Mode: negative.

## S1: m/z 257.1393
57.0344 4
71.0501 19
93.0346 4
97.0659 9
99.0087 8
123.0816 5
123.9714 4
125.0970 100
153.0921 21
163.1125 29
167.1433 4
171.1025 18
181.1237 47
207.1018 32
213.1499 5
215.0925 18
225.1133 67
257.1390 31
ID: Likely formula C13H22O5 ([M-H]-, ion C13H21O5-). Likely class: Keto acids and derivatives. Energy setting: 27.5.
Assigned peaks: 257.1390: precursor; 225.1133: C12H17O4-; 215.0925: C10H15O5-; 213.1499: C12H21O3-; 181.1237: C11H17O2-; 171.1025: C9H15O3-; 163.1125: C11H15O-; 153.0921: C9H13O2-; 125.0970: C8H13O-; 123.0816: C8H11O-; 99.0087: C4H3O3-; 97.0659: C6H9O-; 93.0346: C6H5O-; 71.0501: C4H7O-; 57.0344: C3H5O-
Ranked candidates for C13H22O5 [M-H]-: 19% COC(=O)CCCCCCCC(=O)CCC(=O)O (in silico); 81% none of these

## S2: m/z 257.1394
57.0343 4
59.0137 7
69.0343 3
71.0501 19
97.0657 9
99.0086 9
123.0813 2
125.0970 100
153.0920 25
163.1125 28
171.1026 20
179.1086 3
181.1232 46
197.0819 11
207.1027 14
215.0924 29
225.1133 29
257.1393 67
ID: Likely formula C13H22O5 ([M-H]-, ion C13H21O5-). Likely class: Keto acids and derivatives. Energy setting: 27.5.
Assigned peaks: 257.1393: precursor; 225.1133: C12H17O4-; 215.0924: C10H15O5-; 207.1027: C12H15O3-; 197.0819: C10H13O4-; 181.1232: C11H17O2-; 171.1026: C9H15O3-; 163.1125: C11H15O-; 153.0920: C9H13O2-; 125.0970: C8H13O-; 99.0086: C4H3O3-; 97.0657: C6H9O-; 71.0501: C4H7O-; 59.0137: C2H3O2-
Ranked candidates for C13H22O5 [M-H]-: 19% COC(=O)CCCCCCCC(=O)CCC(=O)O (in silico); 81% none of these

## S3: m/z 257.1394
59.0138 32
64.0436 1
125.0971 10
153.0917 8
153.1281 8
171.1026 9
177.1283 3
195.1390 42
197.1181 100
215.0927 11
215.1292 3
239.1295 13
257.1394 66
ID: The ion is C13H21O5-. Energy setting: 27.5.
Assigned peaks: 257.1394: precursor; 239.1295: C13H19O4-; 215.0927: C10H15O5-; 197.1181: C11H17O3-; 195.1390: C12H19O2-; 171.1026: C9H15O3-; 153.1281: C10H17O-; 153.0917: C9H13O2-; 125.0971: C8H13O-; 59.0138: C2H3O2-

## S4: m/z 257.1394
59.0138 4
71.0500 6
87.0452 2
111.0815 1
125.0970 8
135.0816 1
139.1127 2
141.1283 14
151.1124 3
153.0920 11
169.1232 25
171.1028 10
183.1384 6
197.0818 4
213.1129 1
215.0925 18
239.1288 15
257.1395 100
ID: Likely formula C13H22O5 ([M-H]-, ion C13H21O5-). Energy setting: 27.5.
Assigned peaks: 257.1395: precursor; 239.1288: C13H19O4-; 215.0925: C10H15O5-; 213.1129: C11H17O4-; 197.0818: C10H13O4-; 183.1384: C11H19O2-; 171.1028: C9H15O3-; 169.1232: C10H17O2-; 153.0920: C9H13O2-; 151.1124: C10H15O-; 141.1283: C9H17O-; 139.1127: C9H15O-; 135.0816: C9H11O-; 125.0970: C8H13O-; 111.0815: C7H11O-; 87.0452: C4H7O2-; 71.0500: C4H7O-; 59.0138: C2H3O2-

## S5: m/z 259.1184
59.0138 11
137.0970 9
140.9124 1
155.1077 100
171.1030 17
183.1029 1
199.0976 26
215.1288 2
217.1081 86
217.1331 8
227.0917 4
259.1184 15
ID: The ion is C12H19O6-. Energy setting: 27.5.
Assigned peaks: 259.1184: precursor; 217.1081: C10H17O5-; 199.0976: C10H15O4-; 171.1030: C9H15O3-; 155.1077: C9H15O2-; 137.0970: C9H13O-; 59.0138: C2H3O2-

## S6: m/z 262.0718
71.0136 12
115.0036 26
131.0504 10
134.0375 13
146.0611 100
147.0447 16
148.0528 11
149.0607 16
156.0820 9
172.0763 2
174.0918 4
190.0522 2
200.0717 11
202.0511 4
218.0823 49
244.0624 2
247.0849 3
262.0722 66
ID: The ion is C13H12NO5-. Likely class: Carboxylic acids and derivatives. Energy setting: 27.5.
Assigned peaks: 262.0722: precursor; 218.0823: C12H12NO3-; 200.0717: C12H10NO2-; 156.0820: C11H10N-; 149.0607: C9H9O2-; 148.0528: C9H8O2-•; 147.0447: C9H7O2-; 146.0611: C9H8NO-; 134.0375: C8H6O2-•; 131.0504: C9H7O-; 115.0036: C4H3O4-; 71.0136: C3H3O2-

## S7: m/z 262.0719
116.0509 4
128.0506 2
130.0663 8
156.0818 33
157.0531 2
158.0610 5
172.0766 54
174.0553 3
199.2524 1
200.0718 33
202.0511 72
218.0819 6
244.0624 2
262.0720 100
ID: The ion is C13H12NO5-. Energy setting: 27.5.
Assigned peaks: 262.0720: precursor; 218.0819: C12H12NO3-; 202.0511: C11H8NO3-; 200.0718: C12H10NO2-; 172.0766: C11H10NO-; 158.0610: C10H8NO-; 156.0818: C11H10N-; 130.0663: C9H8N-; 116.0509: C8H6N-

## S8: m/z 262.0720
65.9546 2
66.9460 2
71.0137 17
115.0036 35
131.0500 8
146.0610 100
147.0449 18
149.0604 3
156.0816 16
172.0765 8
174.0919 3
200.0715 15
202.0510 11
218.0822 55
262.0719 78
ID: The ion is C13H12NO5-. Likely class: Carboxylic acids and derivatives. Energy setting: 27.5.
Assigned peaks: 262.0719: precursor; 218.0822: C12H12NO3-; 202.0510: C11H8NO3-; 200.0715: C12H10NO2-; 172.0765: C11H10NO-; 156.0816: C11H10N-; 147.0449: C9H7O2-; 146.0610: C9H8NO-; 131.0500: C9H7O-; 115.0036: C4H3O4-; 71.0137: C3H3O2-

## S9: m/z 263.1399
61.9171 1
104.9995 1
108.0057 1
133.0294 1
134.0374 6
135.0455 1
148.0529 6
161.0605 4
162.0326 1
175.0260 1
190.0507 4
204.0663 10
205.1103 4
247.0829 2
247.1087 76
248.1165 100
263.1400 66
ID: Putatively Feruloylputrescine (C14H20N2O3, [M-H]-): COc1cc(C=CC(=O)NCCCCN)ccc1O Regioisomers cannot be ruled out by MS2. Class: Cinnamic acids and derivatives. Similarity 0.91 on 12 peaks. Energy setting: 27.5.
Assigned peaks: 263.1400: precursor; 248.1165: C13H16N2O3-•; 247.1087: C13H15N2O3-; 204.0663: C11H10NO3- (piece *CNC(=O)C=Cc1ccc(O)c(OC)c1); 190.0507: C10H8NO3- (piece *NC(=O)C=Cc1ccc(O)c(OC)c1); 161.0605: C10H9O2-; 135.0455: C8H7O2-; 133.0294: C8H5O2-

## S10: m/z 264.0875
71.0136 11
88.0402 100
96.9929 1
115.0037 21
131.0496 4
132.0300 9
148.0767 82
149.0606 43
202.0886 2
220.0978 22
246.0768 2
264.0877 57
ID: The ion is C13H14NO5-. Likely class: Carboxylic acids and derivatives. Energy setting: 27.5.
Assigned peaks: 264.0877: precursor; 220.0978: C12H14NO3-; 149.0606: C9H9O2-; 148.0767: C9H10NO-; 132.0300: C4H6NO4-; 131.0496: C9H7O-; 115.0037: C4H3O4-; 88.0402: C3H6NO2-; 71.0136: C3H3O2-

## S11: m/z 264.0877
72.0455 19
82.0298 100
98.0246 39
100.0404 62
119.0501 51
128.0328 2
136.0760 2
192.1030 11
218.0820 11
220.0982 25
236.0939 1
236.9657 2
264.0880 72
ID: The ion is C13H14NO5-. Energy setting: 27.5.
Assigned peaks: 264.0880: precursor; 220.0982: C12H14NO3-; 218.0820: C12H12NO3-; 192.1030: C11H14NO2-; 119.0501: C8H7O-; 100.0404: C4H6NO2-; 98.0246: C4H4NO2-; 82.0298: C4H4NO-; 72.0455: C3H6NO-

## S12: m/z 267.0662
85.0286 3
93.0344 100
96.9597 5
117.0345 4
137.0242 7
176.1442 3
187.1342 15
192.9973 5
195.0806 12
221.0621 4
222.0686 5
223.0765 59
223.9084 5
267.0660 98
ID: The ion is C16H11O4-. Energy setting: 27.5.
Assigned peaks: 267.0660: precursor; 223.0765: C15H11O2-; 137.0242: C7H5O3-; 117.0345: C8H5O-; 93.0344: C6H5O-

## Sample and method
Organism listed for the study: Selaginella moellendorffii
Mass spectrometer: Q Exactive
Study: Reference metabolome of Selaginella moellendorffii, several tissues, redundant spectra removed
